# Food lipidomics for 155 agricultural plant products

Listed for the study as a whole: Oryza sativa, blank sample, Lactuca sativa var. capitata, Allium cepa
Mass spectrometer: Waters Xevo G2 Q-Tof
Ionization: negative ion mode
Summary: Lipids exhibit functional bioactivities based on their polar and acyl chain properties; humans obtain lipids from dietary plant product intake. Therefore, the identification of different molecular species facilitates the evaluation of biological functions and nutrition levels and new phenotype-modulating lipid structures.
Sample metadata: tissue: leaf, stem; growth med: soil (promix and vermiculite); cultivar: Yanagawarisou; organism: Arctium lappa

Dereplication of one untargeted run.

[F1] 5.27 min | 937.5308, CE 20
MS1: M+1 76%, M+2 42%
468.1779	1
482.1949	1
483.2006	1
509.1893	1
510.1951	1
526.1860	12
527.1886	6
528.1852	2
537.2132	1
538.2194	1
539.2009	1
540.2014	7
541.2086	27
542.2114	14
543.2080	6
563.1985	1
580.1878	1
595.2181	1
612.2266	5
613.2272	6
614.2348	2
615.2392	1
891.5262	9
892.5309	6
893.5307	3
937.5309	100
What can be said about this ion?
No annotation.

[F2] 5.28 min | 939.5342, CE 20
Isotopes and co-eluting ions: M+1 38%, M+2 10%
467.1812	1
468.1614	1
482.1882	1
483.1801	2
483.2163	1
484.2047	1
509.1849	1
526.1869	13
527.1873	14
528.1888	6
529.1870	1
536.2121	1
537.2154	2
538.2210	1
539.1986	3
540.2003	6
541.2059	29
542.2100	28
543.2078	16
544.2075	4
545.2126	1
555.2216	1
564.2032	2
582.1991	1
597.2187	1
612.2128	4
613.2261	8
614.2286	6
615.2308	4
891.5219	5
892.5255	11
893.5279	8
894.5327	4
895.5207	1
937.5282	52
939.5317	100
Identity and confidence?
No confident match or formula.

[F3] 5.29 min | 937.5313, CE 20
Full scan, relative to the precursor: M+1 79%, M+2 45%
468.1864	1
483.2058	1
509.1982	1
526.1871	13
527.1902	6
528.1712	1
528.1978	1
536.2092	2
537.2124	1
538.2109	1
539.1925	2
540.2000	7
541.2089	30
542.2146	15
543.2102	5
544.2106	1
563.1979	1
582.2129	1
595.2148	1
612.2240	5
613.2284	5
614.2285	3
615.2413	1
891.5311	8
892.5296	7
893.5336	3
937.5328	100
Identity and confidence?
Unassigned.

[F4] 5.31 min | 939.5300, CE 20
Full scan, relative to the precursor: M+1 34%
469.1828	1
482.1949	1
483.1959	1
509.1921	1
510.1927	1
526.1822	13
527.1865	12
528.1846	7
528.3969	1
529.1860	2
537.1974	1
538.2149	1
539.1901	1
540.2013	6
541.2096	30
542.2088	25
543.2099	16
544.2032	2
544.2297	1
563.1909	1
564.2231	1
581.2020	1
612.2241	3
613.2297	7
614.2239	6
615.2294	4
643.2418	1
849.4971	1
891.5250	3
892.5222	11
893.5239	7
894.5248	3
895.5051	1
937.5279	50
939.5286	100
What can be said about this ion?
Unassigned.

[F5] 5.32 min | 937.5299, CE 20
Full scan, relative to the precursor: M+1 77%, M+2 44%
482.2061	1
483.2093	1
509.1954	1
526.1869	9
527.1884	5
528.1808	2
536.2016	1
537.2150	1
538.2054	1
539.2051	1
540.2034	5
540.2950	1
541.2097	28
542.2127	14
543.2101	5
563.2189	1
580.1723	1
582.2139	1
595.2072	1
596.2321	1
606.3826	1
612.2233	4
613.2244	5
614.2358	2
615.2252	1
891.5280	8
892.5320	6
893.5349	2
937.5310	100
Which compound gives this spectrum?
Unassigned.

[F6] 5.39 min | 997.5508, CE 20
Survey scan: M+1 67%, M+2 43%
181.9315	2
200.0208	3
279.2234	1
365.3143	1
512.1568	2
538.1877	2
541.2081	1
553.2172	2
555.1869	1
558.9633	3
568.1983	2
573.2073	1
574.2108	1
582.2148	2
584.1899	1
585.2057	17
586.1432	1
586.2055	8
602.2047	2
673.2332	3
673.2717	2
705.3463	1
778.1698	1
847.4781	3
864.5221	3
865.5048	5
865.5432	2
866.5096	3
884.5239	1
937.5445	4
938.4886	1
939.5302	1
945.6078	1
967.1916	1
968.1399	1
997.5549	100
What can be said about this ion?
No confident match or formula.

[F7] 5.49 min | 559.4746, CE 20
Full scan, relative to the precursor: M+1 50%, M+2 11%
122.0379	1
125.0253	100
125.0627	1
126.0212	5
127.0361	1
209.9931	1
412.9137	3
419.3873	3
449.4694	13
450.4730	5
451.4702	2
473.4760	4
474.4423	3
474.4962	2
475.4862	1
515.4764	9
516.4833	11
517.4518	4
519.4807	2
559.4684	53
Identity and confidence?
C36H63O4-; most likely C36H64O4 as [M-H]-. No structure assigned.
Ranked candidates for C36H64O4 [M-H]-: CCCCCCCCCCCCCCCCCCCCCCCCCCCCCC(=O)c1c(O)cc(O)cc1O (in silico) (12%) | none of these (88%)
Fragment ions: 125.0253: C6H5O3- | 559.4684: C36H63O4- (precursor)

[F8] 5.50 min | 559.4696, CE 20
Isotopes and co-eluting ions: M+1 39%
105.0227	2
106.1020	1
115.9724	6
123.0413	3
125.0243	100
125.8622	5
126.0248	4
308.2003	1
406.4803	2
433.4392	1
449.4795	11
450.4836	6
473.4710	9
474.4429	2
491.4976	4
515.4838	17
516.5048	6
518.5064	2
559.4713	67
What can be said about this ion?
C36H63O4-; most likely C36H64O4 as [M-H]-. No structure assigned.
Ranked candidates for C36H64O4 [M-H]-: CCCCCCCCCCCCCCCCCCCCCCCCCCCCCC(=O)c1c(O)cc(O)cc1O (in silico) (12%) | none of these (88%)
Fragment ions: 125.0243: C6H5O3- | 473.4710: C33H61O- (C3H2O3 lost) | 515.4838: C35H63O2- (CO2 lost) | 559.4713: C36H63O4- (precursor)

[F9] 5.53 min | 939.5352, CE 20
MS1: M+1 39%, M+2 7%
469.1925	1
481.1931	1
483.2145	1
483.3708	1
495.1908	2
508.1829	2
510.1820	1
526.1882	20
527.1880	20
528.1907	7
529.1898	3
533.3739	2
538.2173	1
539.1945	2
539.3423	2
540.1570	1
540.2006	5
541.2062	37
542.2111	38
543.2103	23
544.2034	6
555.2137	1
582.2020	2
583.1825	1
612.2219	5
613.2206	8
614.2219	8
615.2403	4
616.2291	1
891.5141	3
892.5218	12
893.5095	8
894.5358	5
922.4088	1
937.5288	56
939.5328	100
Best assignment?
No annotation.

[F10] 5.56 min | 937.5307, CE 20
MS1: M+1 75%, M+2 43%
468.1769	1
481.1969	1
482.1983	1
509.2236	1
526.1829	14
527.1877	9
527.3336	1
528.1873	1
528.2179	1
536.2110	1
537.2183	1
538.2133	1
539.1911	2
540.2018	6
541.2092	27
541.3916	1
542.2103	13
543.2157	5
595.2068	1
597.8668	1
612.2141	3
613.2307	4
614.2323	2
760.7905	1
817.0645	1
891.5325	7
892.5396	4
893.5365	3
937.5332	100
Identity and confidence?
Not annotated.

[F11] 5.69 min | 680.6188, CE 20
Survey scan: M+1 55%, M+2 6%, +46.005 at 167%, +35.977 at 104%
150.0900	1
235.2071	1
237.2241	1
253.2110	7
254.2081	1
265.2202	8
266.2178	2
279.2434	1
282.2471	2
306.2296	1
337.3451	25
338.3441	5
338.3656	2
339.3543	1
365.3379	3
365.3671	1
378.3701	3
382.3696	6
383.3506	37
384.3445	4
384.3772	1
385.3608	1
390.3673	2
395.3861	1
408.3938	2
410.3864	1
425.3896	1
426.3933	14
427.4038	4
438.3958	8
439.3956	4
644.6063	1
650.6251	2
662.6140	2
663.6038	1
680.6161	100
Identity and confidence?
C42H82NO5-; most likely C42H83NO5 as [M-H]-. No structure assigned.
Fragment ions: 337.3451: C23H45O- | 338.3441: C22H44NO- | 378.3701: C25H48NO- | 382.3696: C24H48NO2- | 383.3506: C24H47O3- | 384.3445: C23H46NO3- | 426.3933: C26H52NO3- | 438.3958: C27H52NO3- | 680.6161: C42H82NO5- (precursor)

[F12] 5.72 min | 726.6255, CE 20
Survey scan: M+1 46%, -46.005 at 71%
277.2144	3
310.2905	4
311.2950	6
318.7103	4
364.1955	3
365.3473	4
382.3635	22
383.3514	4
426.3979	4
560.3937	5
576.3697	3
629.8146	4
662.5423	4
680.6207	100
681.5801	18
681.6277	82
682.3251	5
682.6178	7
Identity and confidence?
The ion is C43H84NO7-.
Fragment ions: 311.2950: C20H39O2- | 680.6207: C42H82NO5- (CH2O2 lost)

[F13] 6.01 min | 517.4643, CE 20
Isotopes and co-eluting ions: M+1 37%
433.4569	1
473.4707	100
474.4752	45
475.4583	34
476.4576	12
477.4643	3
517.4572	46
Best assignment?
C34H61O3-; most likely C34H62O3 as [M-H]-. No structure assigned. Class: Pyrans.
Ranked candidates for C34H62O3 [M-H]-: CCCCCCCCCCCCCCCCCCCCCCCCCCCCCc1cc(O)cc(=O)o1 (in silico) (13%) | CCCCCCCCCCCCCCCCCCCCCCCCCCC(C)Cc1cc(O)cc(=O)o1 (in silico) (3%) | none of these (84%)
Fragment ions: 473.4707: C33H61O- (CO2 lost) | 517.4572: C34H61O3- (precursor)

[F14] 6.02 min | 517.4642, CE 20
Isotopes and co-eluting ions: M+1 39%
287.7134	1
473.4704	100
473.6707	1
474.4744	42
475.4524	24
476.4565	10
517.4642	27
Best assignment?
C34H61O3-; most likely C34H62O3 as [M-H]-. No structure assigned. Class: Pyrans.
Ranked candidates for C34H62O3 [M-H]-: CCCCCCCCCCCCCCCCCCCCCCCCCCCCCc1cc(O)cc(=O)o1 (in silico) (13%) | CCCCCCCCCCCCCCCCCCCCCCCCCCC(C)Cc1cc(O)cc(=O)o1 (in silico) (3%) | none of these (84%)
Fragment ions: 473.4704: C33H61O- (CO2 lost) | 475.4524: C32H59O2- (C2H2O lost) | 517.4642: C34H61O3- (precursor)

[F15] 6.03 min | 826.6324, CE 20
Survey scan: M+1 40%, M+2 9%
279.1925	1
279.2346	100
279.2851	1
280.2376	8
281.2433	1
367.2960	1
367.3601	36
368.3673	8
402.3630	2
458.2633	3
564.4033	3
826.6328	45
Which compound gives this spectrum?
C47H89NO8P-; most likely C47H90NO8P as [M-H]-. No structure assigned.
Fragment ions: 279.2346: C18H31O2- | 367.3601: C24H47O2- | 826.6328: C47H89NO8P- (precursor)

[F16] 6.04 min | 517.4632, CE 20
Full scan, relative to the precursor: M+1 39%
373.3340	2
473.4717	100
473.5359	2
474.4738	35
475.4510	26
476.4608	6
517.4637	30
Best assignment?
C34H61O3-; most likely C34H62O3 as [M-H]-. No structure assigned.
Ranked candidates for C34H62O3 [M-H]-: CCCCCCCCCCCCCCCCCCCCCCCCCCCCCc1cc(O)cc(=O)o1 (in silico) (13%) | CCCCCCCCCCCCCCCCCCCCCCCCCCC(C)Cc1cc(O)cc(=O)o1 (in silico) (3%) | none of these (84%)
Fragment ions: 473.4717: C33H61O- (CO2 lost) | 475.4510: C32H59O2- (C2H2O lost) | 517.4637: C34H61O3- (precursor)

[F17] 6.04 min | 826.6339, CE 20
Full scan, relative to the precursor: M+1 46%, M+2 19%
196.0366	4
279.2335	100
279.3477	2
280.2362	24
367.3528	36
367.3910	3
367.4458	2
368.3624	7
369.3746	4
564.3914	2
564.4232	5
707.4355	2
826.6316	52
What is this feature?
C47H89NO8P-; most likely C47H90NO8P as [M-H]-. No structure assigned.
Fragment ions: 196.0366: C5H11NO5P- | 279.2335: C18H31O2- | 826.6316: C47H89NO8P- (precursor)

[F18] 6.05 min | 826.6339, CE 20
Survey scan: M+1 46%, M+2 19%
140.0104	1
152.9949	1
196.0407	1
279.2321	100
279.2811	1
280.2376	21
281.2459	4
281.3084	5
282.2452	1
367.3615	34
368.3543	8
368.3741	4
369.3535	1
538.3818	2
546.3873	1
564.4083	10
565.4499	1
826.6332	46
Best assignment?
Fragments are those of a phosphatidylethanolamine. Mass fits PE 18:2_24:0, C47H90NO8P, as [M-H]-.
Fragment ions: 279.2321: C18H31O2- | 281.2459: C18H33O2- | 368.3543: C23H46NO2- | 826.6332: C47H89NO8P- (precursor)
